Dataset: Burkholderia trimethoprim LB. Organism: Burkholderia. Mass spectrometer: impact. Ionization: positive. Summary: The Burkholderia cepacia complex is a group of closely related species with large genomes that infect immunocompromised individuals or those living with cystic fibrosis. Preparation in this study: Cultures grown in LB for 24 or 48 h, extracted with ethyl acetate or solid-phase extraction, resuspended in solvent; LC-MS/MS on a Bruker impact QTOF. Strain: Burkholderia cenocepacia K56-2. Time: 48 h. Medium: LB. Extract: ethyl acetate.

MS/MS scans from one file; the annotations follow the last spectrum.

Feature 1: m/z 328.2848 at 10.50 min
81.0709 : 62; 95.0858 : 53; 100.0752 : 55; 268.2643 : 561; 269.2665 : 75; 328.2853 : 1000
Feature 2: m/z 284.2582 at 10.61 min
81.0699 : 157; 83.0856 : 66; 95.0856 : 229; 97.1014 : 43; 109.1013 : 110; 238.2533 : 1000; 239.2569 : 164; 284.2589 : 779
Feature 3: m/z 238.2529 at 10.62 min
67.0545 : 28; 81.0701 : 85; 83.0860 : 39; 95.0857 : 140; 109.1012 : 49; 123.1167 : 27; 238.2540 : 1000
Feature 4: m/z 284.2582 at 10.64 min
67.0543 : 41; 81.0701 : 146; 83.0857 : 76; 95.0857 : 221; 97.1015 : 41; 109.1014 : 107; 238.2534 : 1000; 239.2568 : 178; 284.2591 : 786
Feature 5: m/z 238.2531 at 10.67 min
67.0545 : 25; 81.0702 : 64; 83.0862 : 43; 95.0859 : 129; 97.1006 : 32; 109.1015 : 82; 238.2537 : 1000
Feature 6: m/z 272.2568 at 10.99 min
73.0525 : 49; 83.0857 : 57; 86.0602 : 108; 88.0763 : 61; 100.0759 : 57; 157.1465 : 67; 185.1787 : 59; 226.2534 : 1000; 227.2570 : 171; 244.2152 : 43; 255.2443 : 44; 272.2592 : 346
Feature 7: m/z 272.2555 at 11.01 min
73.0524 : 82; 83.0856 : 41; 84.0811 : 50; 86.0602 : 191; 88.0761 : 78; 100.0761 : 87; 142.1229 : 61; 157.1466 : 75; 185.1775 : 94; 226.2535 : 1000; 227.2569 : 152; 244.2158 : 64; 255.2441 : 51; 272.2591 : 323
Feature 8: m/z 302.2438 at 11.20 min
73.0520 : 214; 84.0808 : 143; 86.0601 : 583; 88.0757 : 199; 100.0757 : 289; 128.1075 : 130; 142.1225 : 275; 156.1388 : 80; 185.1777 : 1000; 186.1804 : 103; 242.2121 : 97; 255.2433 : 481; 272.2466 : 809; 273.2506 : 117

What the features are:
1 (328.2848): Ion formula C19H38NO3+; adduct and structure open.
Annotated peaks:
  95.0858: C7H11+
  100.0752: C5H10NO+
  268.2643: C17H34NO+
  328.2853: C19H38NO3+ precursor
2 (284.2582): Likely formula C17H33NO2 ([M+H]+, ion C17H34NO2+).
Candidates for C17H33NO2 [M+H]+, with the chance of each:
  0.09 CCCCCCCCCCCC1CCCC(C(=O)O)N1 (in silico)
  0.08 CCCCCCC=CCCCCCCCC(N)C(=O)O (in silico)
  0.08 5-dodecylpyrrolidine-2-carboxylic acid, CCCCCCCCCCCCC1CCC(C(=O)O)N1
  0.75 none of these
Annotated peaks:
  81.0699: C6H9+
  83.0856: C6H11+
  95.0856: C7H11+
  97.1014: C7H13+
  109.1013: C8H13+
  238.2533: C16H32N+
  284.2589: C17H34NO2+ precursor
3 (238.2529): Ion formula C16H32N+; adduct and structure open.
Annotated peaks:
  67.0545: C5H7+
  81.0701: C6H9+
  83.0860: C6H11+
  95.0857: C7H11+
  109.1012: C8H13+
  123.1167: C9H15+
  238.2540: C16H32N+ precursor
4 (284.2582): Ion formula C17H34NO2+; adduct and structure open.
Annotated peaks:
  67.0543: C5H7+
  81.0701: C6H9+
  83.0857: C6H11+
  95.0857: C7H11+
  97.1015: C7H13+
  109.1014: C8H13+
  238.2534: C16H32N+
  284.2591: C17H34NO2+ precursor
5 (238.2531): Ion formula C16H32N+; adduct and structure open.
Annotated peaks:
  67.0545: C5H7+
  81.0702: C6H9+
  83.0862: C6H11+
  95.0859: C7H11+
  97.1006: C7H13+
  109.1015: C8H13+
  238.2537: C16H32N+ precursor
6 (272.2568): Likely formula C16H33NO2 ([M+H]+, ion C16H34NO2+).
Candidates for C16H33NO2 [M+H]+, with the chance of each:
  0.18 2-aminohexadecanoic acid, CCCCCCCCCCCCCCC(N)C(=O)O
  0.82 none of these
Annotated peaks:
  83.0857: C6H11+
  86.0602: C4H8NO+
  88.0763: C4H10NO+
  100.0759: C5H10NO+
  226.2534: C15H32N+
  272.2592: C16H34NO2+ precursor
7 (272.2555): Likely formula C16H33NO2 ([M+H]+, ion C16H34NO2+).
Candidates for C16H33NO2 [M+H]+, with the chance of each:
  0.18 2-aminohexadecanoic acid, CCCCCCCCCCCCCCC(N)C(=O)O
  0.82 none of these
Annotated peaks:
  83.0856: C6H11+
  84.0811: C5H10N+
  86.0602: C4H8NO+
  88.0761: C4H10NO+
  100.0761: C5H10NO+
  142.1229: C8H16NO+
  226.2535: C15H32N+
  272.2591: C16H34NO2+ precursor
8 (302.2438): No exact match. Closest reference: Fragin, CCCCCCCC(=O)NCC(C(C)C)[N+]([O-])=NO ([M+H]+ 274.2125), shifted by +28.0313 (+C2H4). Formula C15H31N3O3, [M+H]+. Most simply C2H4 more (chain two carbons longer, or two methyls), position undetermined.
Annotated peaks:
  84.0808: C5H10N+
  86.0601: C4H8NO+
  88.0757: C4H10NO+
  100.0757: C5H10NO+
  128.1075: C7H14NO+
  142.1225: C8H16NO+
  156.1388: C9H18NO+
  242.2121: C14H28NO2+
